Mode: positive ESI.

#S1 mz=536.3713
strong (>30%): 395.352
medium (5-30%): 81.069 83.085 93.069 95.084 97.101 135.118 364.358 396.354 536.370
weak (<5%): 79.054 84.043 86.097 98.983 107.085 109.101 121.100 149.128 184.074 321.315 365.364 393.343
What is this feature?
[M+H]+ of LPE 22:1, C27H54NO7P (rule-based lipid annotation). It comes off at 209 s.
Fragment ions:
79.054 = C6H7+
81.069 = C6H9+
83.085 = C6H11+
93.069 = C7H9+
95.084 = C7H11+
97.101 = C7H13+
98.983 = H4O4P+
109.101 = C8H13+
364.358 = C24H46NO+
395.352 = C25H47O3+
536.370 = C27H55NO7P+ (precursor)

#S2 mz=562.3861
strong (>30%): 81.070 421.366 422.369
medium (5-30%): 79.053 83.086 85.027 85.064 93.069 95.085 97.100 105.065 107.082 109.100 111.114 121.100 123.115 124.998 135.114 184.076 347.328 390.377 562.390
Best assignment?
Ion formula C29H57NO7P+; adduct and structure open. Class: Glycerophospholipids. It comes off at 215 s.
Fragment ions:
79.053 = C6H7+
81.070 = C6H9+
83.086 = C6H11+
85.027 = C4H5O2+
85.064 = C5H9O+
93.069 = C7H9+
95.085 = C7H11+
97.100 = C7H13+
109.100 = C8H13+
121.100 = C9H13+
123.115 = C9H15+
124.998 = C2H6O4P+
184.076 = C12H10NO+
347.328 = C24H43O+
421.366 = C27H49O3+
562.390 = C29H57NO7P+ (precursor)

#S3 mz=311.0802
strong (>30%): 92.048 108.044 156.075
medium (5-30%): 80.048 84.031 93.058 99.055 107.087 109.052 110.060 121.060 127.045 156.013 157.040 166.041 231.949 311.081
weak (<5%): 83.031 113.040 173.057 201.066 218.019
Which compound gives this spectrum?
Level 3: C12H14N4O4S | [M+H]+ | Sulfadimethoxine or isomer | c1(S(=O)(=O)Nc2cc(OC)nc(OC)n2)ccc(N)cc1 Could also be Sulfadoxine (COc1ncnc(NS(=O)(=O)c2ccc(N)cc2)c1OC). Compound class: Benzene and substituted derivatives. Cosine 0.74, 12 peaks. It comes off at 215 s.
Fragment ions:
80.048 = C5H6N+
92.048 = C6H6N+
108.044 = C6H6NO+
110.060 = C6H8NO+
156.075 = C6H10N3O2+
311.081 = C12H15N4O4S+ (precursor)

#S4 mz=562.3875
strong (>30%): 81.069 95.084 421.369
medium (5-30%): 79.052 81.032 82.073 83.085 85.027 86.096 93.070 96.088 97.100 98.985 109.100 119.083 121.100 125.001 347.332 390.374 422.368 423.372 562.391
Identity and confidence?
Ion formula C29H57NO7P+; adduct and structure open. Class: Glycerophospholipids. It comes off at 216 s.
Fragment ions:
79.052 = C6H7+
81.032 = C5H5O+
81.069 = C6H9+
83.085 = C6H11+
85.027 = C4H5O2+
86.096 = C5H12N+
93.070 = C7H9+
95.084 = C7H11+
97.100 = C7H13+
98.985 = H4O4P+
109.100 = C8H13+
119.083 = C9H11+
121.100 = C9H13+
347.332 = C24H43O+
390.374 = C26H48NO+
421.369 = C27H49O3+

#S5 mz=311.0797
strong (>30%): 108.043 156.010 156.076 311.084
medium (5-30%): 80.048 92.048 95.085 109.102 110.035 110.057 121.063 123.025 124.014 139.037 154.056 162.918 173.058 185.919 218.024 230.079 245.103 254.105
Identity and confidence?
C12H14N4O4S, [M+H]+: Sulfadimethoxine or an isomer (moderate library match). COc1cc(NS(=O)(=O)c2ccc(N)cc2)nc(OC)n1 Alternative with the same formula: Sulfadoxine (COc1ncnc(NS(=O)(=O)c2ccc(N)cc2)c1OC). (Benzene and substituted derivatives). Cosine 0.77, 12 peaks. It comes off at 216 s.
Fragment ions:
80.048 = C5H6N+
92.048 = C6H6N+
108.043 = C6H6NO+
156.010 = C6H6NO2S+
156.076 = C6H10N3O2+
245.103 = C12H13N4O2+

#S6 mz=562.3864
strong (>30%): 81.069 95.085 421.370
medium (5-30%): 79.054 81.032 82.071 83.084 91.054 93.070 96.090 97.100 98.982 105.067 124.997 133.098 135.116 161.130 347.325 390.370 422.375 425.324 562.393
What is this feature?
lysophosphatidylethanolamine; LPE 24:2; C29H56NO7P; [M+H]+. It comes off at 217 s.
Fragment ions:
79.054 = C6H7+
81.032 = C5H5O+
81.069 = C6H9+
83.084 = C6H11+
91.054 = C7H7+
93.070 = C7H9+
95.085 = C7H11+
97.100 = C7H13+
98.982 = H4O4P+
135.116 = C10H15+
161.130 = C12H17+
390.370 = C26H48NO+
421.370 = C27H49O3+

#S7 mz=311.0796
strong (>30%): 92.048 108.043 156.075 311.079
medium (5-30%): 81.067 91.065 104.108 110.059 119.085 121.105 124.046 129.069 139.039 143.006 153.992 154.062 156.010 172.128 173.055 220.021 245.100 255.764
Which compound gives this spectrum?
Level 3: C12H14N4O4S | [M+H]+ | Sulfadimethoxine or isomer | COc1cc(NS(=O)(=O)c2ccc(N)cc2)nc(OC)n1 Alternative with the same formula: Sulfadoxine (COc1ncnc(NS(=O)(=O)c2ccc(N)cc2)c1OC). Compound class: Benzenoids / Benzene and substituted derivatives. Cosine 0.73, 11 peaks. It comes off at 219 s.
Fragment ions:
92.048 = C6H6N+
108.043 = C6H6NO+
110.059 = C6H8NO+
156.010 = C6H6NO2S+
156.075 = C6H10N3O2+
173.055 = C6H9N2O4+
311.079 = C12H15N4O4S+ (precursor)

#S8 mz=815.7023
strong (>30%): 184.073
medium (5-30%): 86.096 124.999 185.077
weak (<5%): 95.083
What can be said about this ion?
Fragments are those of a sphingomyelin. Mass fits SM 42:1;O2, C47H95N2O6P, as [M+H]+. It comes off at 242 s.
Fragment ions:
86.096 = C5H12N+

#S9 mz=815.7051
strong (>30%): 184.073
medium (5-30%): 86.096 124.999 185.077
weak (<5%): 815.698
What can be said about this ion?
Fragments are those of a sphingomyelin. Mass fits SM 42:1;O2, C47H95N2O6P, as [M+H]+. It comes off at 249 s.
Fragment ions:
86.096 = C5H12N+
184.073 = C5H15NO4P+
815.698 = C47H96N2O6P+ (precursor)

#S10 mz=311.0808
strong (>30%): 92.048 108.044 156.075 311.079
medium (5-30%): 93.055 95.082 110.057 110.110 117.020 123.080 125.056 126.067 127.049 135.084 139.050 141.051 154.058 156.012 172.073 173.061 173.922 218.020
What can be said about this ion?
[M+H]+ of C12H14N4O4S. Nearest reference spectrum Sulfadimethoxine, COc1cc(NS(=O)(=O)c2ccc(N)cc2)nc(OC)n1; the fit is partial, so an isomer is as likely. (Benzene and substituted derivatives). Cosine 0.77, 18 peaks. It comes off at 250 s.
Fragment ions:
92.048 = C6H6N+
93.055 = C3H9O3+
108.044 = C6H6NO+
125.056 = C2H9N2O4+
127.049 = C5H7N2O2+
156.012 = C6H6NO2S+
156.075 = C6H10N3O2+
173.061 = C8H13O2S+
311.079 = C12H15N4O4S+ (precursor)

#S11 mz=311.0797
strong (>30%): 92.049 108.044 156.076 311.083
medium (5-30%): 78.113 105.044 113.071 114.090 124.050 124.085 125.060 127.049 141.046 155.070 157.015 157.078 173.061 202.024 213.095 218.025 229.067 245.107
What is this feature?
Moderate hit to Sulfadimethoxine, COc1cc(NS(=O)(=O)c2ccc(N)cc2)nc(OC)n1; C12H14N4O4S as [M+H]+. The formula is firmer than the structure. (Benzenoids / Benzene and substituted derivatives). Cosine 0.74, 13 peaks. It comes off at 252 s.
Fragment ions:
92.049 = C6H6N+
108.044 = C6H6NO+
124.050 = C5H6N3O+
125.060 = C7H9O2+
127.049 = C5H7N2O2+
155.070 = C8H11O3+
156.076 = C6H10N3O2+
218.025 = C11H8NO2S+
311.083 = C12H15N4O4S+ (precursor)

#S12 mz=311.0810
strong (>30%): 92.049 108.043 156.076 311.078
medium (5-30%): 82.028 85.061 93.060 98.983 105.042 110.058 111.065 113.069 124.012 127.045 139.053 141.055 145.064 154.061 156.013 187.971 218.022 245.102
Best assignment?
[M+H]+ of C12H14N4O4S. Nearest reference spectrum Sulfadimethoxine, COc1cc(NS(=O)(=O)c2ccc(N)cc2)nc(OC)n1; the fit is partial, so an isomer is as likely. Class: Benzenoids / Benzene and substituted derivatives. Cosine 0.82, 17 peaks. It comes off at 253 s.
Fragment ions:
82.028 = C4H4NO+
92.049 = C6H6N+
108.043 = C6H6NO+
141.055 = C7H9O3+
156.076 = C6H10N3O2+
218.022 = C6H8N3O4S+
245.102 = C12H13N4O2+
311.078 = C12H15N4O4S+ (precursor)

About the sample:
Organism or sample type: Mus musculus
MS platform: maXis
Study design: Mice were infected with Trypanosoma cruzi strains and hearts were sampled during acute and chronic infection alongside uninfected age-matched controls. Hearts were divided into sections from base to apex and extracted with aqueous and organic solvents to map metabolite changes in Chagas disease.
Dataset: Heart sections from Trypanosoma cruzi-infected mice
